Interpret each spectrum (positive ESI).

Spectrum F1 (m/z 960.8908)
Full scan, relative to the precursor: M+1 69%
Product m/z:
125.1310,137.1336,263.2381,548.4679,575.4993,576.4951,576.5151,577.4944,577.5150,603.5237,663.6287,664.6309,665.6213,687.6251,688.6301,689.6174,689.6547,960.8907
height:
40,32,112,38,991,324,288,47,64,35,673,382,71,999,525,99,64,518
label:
-,-,C18H31O+,-,-,-,-,-,-,-,C43H83O4+,-,-,C45H83O4+,-,-,-,C61H118NO6+ (precursor)
Annotation: [M+NH4]+ of TG 58:2, C61H114O6 (rule-based lipid annotation). Only the total of carbons and double bonds is known. Observed at 651 s. Energy setting: 20.

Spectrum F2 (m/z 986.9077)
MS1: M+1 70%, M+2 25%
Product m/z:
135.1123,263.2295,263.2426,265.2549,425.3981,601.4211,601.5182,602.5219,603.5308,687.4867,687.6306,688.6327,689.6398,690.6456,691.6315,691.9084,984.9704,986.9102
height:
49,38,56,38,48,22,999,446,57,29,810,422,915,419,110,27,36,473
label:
-,-,-,-,C27H53O3+,-,C39H69O4+,-,-,-,C45H83O4+,C45H84O4+•,-,-,-,-,-,C63H120NO6+ (precursor)
Annotation: [M+NH4]+ of TG 60:3, C63H116O6 (rule-based lipid annotation). Observed at 651 s. Energy setting: 20.

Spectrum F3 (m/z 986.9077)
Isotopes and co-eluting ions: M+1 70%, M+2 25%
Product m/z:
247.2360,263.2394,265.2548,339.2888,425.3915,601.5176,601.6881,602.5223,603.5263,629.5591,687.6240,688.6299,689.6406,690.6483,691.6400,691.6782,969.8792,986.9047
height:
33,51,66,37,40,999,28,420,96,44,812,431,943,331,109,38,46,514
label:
-,-,-,-,-,C39H69O4+,-,-,-,-,-,-,C45H85O4+,-,-,-,C63H117O6+ (NH3 lost),C63H120NO6+ (precursor)
Annotation: Level 3: TG 60:3 | C63H116O6 | [M+NH4]+. Observed at 652 s. Energy setting: 20.

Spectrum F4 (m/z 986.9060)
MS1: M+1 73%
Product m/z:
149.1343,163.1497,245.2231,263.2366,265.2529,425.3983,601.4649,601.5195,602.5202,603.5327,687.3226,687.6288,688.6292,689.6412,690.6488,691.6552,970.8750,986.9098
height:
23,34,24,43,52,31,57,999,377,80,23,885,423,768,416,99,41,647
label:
-,-,-,C18H31O+,C18H33O+,-,-,C39H69O4+,-,C39H71O4+,-,C45H83O4+,-,C45H85O4+,-,-,C62H116NO6+ (CH4 lost),C63H120NO6+ (precursor)
Annotation: Lipid: TG 60:3 (C63H116O6, [M+NH4]+). Observed at 652 s. Energy setting: 20.

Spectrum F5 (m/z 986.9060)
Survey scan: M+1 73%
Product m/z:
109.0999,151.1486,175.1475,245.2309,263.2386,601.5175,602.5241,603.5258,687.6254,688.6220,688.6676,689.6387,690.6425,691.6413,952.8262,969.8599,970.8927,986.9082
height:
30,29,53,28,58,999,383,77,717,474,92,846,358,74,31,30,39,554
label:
-,-,C13H19+,-,-,C39H69O4+,C39H70O4+•,-,C45H83O4+,C44H82NO4+,-,-,-,-,-,-,-,C63H120NO6+ (precursor)
Annotation: Composition C63H120NO6+; not identified further. Class: Glycerolipids. (p = 1.00). Observed at 653 s. Energy setting: 20.

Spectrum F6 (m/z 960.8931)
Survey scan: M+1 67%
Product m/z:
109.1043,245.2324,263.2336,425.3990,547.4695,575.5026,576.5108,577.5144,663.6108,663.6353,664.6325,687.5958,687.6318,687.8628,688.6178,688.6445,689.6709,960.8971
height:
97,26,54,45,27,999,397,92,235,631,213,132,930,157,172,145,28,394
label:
-,-,-,C27H53O3+,-,C37H67O4+,C37H68O4+•,-,-,-,-,-,C45H83O4+,-,-,C41H86NO6+,-,C61H118NO6+ (precursor)
Annotation: Ion formula probably C61H118NO6+. Observed at 653 s. Energy setting: 20.

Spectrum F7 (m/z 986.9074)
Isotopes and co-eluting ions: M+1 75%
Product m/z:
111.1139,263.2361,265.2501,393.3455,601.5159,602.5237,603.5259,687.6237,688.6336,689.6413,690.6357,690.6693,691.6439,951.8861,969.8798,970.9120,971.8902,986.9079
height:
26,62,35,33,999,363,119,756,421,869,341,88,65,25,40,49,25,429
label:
-,C18H31O+,-,-,C39H69O4+,C39H70O4+•,-,-,C45H84O4+•,C45H85O4+,C44H84NO4+,-,-,-,-,-,-,C63H120NO6+ (precursor)
Annotation: Composition C63H120NO6+; not identified further. Class: Glycerolipids. (p = 1.00). Observed at 653 s. Energy setting: 20.

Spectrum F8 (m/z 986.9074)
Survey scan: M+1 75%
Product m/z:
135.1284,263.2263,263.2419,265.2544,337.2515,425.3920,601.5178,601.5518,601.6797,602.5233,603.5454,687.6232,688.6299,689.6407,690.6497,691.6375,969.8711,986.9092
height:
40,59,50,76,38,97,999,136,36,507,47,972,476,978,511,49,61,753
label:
-,-,-,-,-,-,C39H69O4+,C40H73O3+,-,C39H70O4+•,-,-,-,C45H85O4+,-,-,-,C63H120NO6+ (precursor)
Annotation: triacylglycerol; TG 60:3; C63H116O6; [M+NH4]+. Observed at 653 s. Energy setting: 20.

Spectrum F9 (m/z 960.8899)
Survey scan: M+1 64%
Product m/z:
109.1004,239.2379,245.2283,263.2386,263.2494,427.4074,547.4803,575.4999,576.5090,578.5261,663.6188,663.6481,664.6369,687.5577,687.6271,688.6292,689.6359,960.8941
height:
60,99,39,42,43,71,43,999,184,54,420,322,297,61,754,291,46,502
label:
C8H13+,C16H31O+,-,-,-,-,-,C37H67O4+,C37H68O4+•,-,-,-,-,-,C45H83O4+,-,-,C61H118NO6+ (precursor)
Annotation: Composition C61H118NO6+; not identified further. Class: Glycerolipids. (p = 1.00). Observed at 654 s. Energy setting: 20.

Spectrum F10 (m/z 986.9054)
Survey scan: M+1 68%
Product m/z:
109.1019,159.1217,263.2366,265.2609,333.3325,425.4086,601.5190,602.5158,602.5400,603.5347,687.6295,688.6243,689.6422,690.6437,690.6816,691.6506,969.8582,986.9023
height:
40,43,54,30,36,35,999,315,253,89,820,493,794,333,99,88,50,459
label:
-,-,C18H31O+,-,-,-,C39H69O4+,C38H68NO4+,-,C39H71O4+,C45H83O4+,C44H82NO4+,C45H85O4+,-,-,-,-,C63H120NO6+ (precursor)
Annotation: Composition C63H120NO6+; not identified further. Class: Glycerolipids. (p = 1.00). Observed at 654 s. Energy setting: 20.

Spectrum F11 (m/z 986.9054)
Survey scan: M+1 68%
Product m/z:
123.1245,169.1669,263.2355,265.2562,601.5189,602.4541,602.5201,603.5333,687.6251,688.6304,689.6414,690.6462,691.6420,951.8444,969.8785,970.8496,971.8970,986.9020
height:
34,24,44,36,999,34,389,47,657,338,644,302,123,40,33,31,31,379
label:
-,-,C18H31O+,-,C39H69O4+,-,-,C39H71O4+,C45H83O4+,-,C45H85O4+,-,-,-,-,-,-,C63H120NO6+ (precursor)
Annotation: triacylglycerol; TG 60:3; C63H116O6; [M+NH4]+. Sum composition; the individual chains are not resolved. Observed at 654 s. Energy setting: 20.

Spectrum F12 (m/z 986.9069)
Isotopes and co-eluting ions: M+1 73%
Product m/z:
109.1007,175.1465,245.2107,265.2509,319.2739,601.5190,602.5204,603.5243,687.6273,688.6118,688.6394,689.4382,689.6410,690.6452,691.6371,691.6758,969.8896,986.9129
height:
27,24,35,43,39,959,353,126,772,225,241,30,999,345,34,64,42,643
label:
-,-,-,-,-,C39H69O4+,-,-,C45H83O4+,-,C45H84O4+•,-,C45H85O4+,-,-,-,C63H117O6+ (NH3 lost),C63H120NO6+ (precursor)
Annotation: [M+NH4]+ of TG 60:3, C63H116O6 (rule-based lipid annotation). Sum composition; the individual chains are not resolved. Observed at 655 s. Energy setting: 20.

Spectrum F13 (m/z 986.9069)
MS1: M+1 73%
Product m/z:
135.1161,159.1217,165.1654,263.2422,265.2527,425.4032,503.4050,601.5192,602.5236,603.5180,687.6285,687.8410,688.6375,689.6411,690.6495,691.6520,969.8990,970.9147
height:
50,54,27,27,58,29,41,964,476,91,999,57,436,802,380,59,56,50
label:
C10H15+,-,-,-,C18H33O+,-,-,C39H69O4+,-,-,C45H83O4+,-,C45H84O4+•,C45H85O4+,-,-,-,-
Annotation: Level 3: TG 60:3 | C63H116O6 | [M+NH4]+. Only the total of carbons and double bonds is known. Observed at 655 s. Energy setting: 20.

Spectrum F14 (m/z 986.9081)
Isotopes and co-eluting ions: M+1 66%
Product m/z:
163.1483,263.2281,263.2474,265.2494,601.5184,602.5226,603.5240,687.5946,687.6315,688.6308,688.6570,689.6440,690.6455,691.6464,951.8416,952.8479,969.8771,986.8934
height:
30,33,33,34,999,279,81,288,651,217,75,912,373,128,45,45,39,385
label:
-,-,-,-,C39H69O4+,-,-,C44H79O5+,C45H83O4+,-,C45H86NO3+,C45H85O4+,-,-,-,-,-,-
Annotation: Level 3: TG 60:3 | C63H116O6 | [M+NH4]+. Observed at 655 s. Energy setting: 20.

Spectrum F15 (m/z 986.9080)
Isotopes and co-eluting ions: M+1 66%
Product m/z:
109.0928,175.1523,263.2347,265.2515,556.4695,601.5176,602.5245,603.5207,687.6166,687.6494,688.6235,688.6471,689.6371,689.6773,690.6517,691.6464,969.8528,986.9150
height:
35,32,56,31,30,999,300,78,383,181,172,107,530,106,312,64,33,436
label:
-,-,-,-,-,C39H69O4+,C39H70O4+•,-,C44H81NO4+•,C42H87O6+,C44H82NO4+,C41H86NO6+,-,C46H89O3+,-,-,-,C63H120NO6+ (precursor)
Annotation: Composition C63H120NO6+; not identified further. Class: Glycerolipids. (p = 1.00). Observed at 656 s. Energy setting: 20.

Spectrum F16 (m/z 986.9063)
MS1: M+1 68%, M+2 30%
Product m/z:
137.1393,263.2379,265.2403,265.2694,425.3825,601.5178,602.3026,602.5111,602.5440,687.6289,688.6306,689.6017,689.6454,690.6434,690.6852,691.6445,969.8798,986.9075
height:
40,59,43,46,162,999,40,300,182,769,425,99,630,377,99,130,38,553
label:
-,C18H31O+,-,-,-,C39H69O4+,-,C38H68NO4+,-,C45H83O4+,-,-,C45H85O4+,C44H84NO4+,-,-,-,C63H120NO6+ (precursor)
Annotation: Composition C63H120NO6+; not identified further. Class: Glycerolipids. (p = 1.00). Observed at 656 s. Energy setting: 20.

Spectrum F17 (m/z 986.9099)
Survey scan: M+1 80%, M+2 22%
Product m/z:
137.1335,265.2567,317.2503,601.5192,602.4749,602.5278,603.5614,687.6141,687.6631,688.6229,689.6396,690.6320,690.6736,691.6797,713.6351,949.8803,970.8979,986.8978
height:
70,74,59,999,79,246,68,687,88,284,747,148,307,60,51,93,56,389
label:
C10H17+,-,-,C39H69O4+,-,C39H70O4+•,-,C44H81NO4+•,C46H87O3+,C44H82NO4+,-,-,C45H88NO3+,-,-,-,-,-
Annotation: Composition C63H120NO6+; not identified further. Class: Glycerolipids. (p = 1.00). Observed at 657 s. Energy setting: 20.

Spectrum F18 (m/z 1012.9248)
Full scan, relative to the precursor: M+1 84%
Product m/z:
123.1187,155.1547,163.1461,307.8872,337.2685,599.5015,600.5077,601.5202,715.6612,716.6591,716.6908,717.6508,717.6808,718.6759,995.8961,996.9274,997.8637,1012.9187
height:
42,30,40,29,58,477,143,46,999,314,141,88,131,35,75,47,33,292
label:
-,-,-,-,-,C39H67O4+,-,C39H69O4+,C47H87O4+,C46H86NO4+,C47H90NO3+,-,-,-,C65H119O6+ (NH3 lost),-,-,C65H122NO6+ (precursor)
Annotation: Composition C65H122NO6+; not identified further. Class: Glycerolipids. (p = 1.00). Observed at 657 s. Energy setting: 20.

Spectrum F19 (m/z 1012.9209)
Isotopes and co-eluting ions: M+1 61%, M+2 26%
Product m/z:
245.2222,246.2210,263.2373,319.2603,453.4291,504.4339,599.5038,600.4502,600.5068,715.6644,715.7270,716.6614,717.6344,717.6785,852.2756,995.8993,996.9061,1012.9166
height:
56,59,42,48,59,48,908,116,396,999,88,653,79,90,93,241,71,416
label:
-,C17H28N+,C18H31O+,-,C29H57O3+,-,C39H67O4+,-,-,C47H87O4+,-,-,-,C47H89O4+,-,C65H119O6+ (NH3 lost),-,C65H122NO6+ (precursor)
Annotation: Lipid: TG 62:4 (C65H118O6, [M+NH4]+). Observed at 658 s. Energy setting: 20.

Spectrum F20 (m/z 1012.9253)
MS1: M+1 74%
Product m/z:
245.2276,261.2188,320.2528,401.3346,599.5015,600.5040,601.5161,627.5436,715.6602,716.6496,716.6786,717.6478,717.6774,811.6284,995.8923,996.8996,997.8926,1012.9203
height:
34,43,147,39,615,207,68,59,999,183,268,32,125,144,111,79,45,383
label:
-,-,-,-,C39H67O4+,-,C39H69O4+,-,C47H87O4+,-,C43H90NO6+,-,C47H89O4+,-,-,C64H118NO6+ (CH4 lost),-,C65H122NO6+ (precursor)
Annotation: Composition C65H122NO6+; not identified further. Class: Glycerolipids. (p = 1.00). Observed at 659 s. Energy setting: 20.

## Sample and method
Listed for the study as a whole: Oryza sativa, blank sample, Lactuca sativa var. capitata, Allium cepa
Acquired on: Waters Xevo G2 Q-Tof
Sample metadata: cultivar: Tachisuzuka; tissue: caryopsis; organism: Oryza sativa
Data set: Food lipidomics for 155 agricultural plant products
